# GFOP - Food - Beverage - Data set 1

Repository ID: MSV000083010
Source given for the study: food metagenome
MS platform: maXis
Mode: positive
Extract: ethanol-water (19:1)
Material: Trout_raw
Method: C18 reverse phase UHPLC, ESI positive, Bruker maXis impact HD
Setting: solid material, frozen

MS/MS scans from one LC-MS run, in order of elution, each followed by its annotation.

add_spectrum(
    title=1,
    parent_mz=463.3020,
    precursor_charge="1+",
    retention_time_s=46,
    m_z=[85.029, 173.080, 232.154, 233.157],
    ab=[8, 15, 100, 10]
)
The ion is C22H43N2O8+.
Fragment ions: 232.154: C11H22NO4+; 173.080: C8H13O4+; 85.029: C4H5O2+

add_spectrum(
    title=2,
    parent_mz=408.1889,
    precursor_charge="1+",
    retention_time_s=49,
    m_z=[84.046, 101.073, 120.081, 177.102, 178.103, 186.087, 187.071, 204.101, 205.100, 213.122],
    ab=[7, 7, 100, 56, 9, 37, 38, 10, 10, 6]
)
C18H26N5O6+; most likely C18H25N5O6 as [M+H]+. No structure assigned. Likely class: Polypeptides.
Fragment ions: 204.101: C12H14NO2+; 187.071: C7H11N2O4+; 186.087: C7H12N3O3+; 177.102: C10H13N2O+; 120.081: C8H10N+
Candidates for C18H25N5O6 [M+H]+, with the chance of each: NCC(=O)NC(Cc1ccccc1)C(=O)NC(CCC(N)=O)C(=O)NCC(=O)O (in silico) 0.19; other 0.81

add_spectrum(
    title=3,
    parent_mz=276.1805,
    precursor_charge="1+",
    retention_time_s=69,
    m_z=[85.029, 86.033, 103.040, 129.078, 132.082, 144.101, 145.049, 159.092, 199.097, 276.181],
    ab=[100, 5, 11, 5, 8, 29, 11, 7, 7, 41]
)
Fragments are those of a acylcarnitine. Mass fits CAR 6:0;O, C13H25NO5, as [M+H]+.
Fragment ions: 276.181: precursor; 199.097: C10H15O4+; 145.049: C6H9O4+; 144.101: C7H14NO2+; 132.082: C9H10N+; 103.040: C4H7O3+; 85.029: C4H5O2+

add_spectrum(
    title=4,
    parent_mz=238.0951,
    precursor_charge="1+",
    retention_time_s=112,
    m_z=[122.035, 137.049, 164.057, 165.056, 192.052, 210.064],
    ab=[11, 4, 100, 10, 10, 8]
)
C9H12N5O3+; most likely C9H11N5O3 as [M+H]+. No structure assigned.
Fragment ions: 210.064: C7H8N5O3+; 192.052: C7H6N5O2+; 164.057: C6H6N5O+; 122.035: C5H4N3O+
Candidates for C9H11N5O3 [M+H]+, with the chance of each: CCOC(=O)C1=Nc2c(nc(N)[nH]c2=O)NC1 (in silico) 0.13; ethyl 2-(2-amino-6-oxo-1,7-dihydropurin-8-yl)acetate, CCOC(=O)Cc1nc2nc(N)[nH]c(=O)c2[nH]1 0.10; CCOC(=O)Cc1cc(=O)n2[nH]c(N)nc2n1 0.04; ethyl 2-(6-amino-2-oxo-7H-purin-1-yl)acetate, CCOC(=O)Cn1c(N)c2[nH]cnc2nc1=O 0.03; other 0.70

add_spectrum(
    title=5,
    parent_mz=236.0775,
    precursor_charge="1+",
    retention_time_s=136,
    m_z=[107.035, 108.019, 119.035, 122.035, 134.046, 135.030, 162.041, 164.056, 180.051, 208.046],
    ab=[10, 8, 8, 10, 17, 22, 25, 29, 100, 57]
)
C9H10N5O3+; most likely C9H9N5O3 as [M+H]+. No structure assigned. Likely class: Pteridines and derivatives.
Fragment ions: 208.046: C7H6N5O3+; 180.051: C6H6N5O2+; 164.056: C6H6N5O+; 162.041: C6H4N5O+; 135.030: C5H3N4O+; 134.046: C5H4N5+; 122.035: C5H4N3O+; 119.035: C5H3N4+; 108.019: C4H2N3O+; 107.035: C4H3N4+
Candidates for C9H9N5O3 [M+H]+, with the chance of each: CCOC(=O)c1cnc2[nH]c(N)nc(=O)c2n1 (in silico) 0.17; ethyl 2-amino-4-oxo-3H-pteridine-7-carboxylate, CCOC(=O)c1cnc2c(=O)[nH]c(N)nc2n1 (in silico) 0.05; other 0.78
